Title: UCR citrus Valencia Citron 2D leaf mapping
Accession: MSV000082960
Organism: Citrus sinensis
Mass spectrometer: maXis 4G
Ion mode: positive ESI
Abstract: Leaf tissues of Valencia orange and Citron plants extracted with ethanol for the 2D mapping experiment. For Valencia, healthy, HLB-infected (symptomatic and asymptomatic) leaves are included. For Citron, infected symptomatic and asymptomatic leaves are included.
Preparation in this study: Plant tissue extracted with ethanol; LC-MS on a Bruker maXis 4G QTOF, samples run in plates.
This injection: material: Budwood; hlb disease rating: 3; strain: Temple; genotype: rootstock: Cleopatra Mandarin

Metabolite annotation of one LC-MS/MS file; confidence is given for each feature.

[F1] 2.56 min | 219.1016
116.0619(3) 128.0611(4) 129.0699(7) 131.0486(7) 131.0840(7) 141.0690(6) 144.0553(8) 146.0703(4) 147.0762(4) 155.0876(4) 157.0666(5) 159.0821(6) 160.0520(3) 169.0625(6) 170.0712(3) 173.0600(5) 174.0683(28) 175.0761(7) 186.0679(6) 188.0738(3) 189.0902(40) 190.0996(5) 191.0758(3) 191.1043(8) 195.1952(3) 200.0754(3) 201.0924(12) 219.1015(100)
Fragment formulas: 191.1043 C12H15O2+, 189.0902 C12H13O2+, 175.0761 C11H11O2+, 131.0840 C10H11+, 131.0486 C9H7O+, 129.0699 C10H9+. Ion formula C13H15O3+; adduct and structure open.

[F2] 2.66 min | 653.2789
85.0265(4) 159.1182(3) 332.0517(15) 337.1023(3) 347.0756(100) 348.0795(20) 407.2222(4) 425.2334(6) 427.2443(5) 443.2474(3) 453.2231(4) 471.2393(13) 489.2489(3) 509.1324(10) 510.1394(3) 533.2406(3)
Main product ions: 509.1324 C27H20F3N2O5+, 85.0265 C2H4F3+. Best formula C36H39F3N2O6 as [M+H]+; not identified further.

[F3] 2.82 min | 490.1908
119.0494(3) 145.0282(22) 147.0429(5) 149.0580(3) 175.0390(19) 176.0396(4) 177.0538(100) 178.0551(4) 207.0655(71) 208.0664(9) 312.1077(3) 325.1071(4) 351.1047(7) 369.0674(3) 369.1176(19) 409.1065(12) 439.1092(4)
Peaks explained: 207.0655 C11H11O4+, 177.0538 C10H9O3+, 145.0282 C9H5O2+. C21H32NO12+; most likely C21H28O12 as [M+NH4]+. No structure assigned.
Chance of each structure for C21H28O12 [M+NH4]+: 0.17 COc1cc(C=CC(=O)OCC2OC(OC(C)(C)C(=O)O)C(O)C(O)C2O)cc(OC)c1O; 0.83 something else
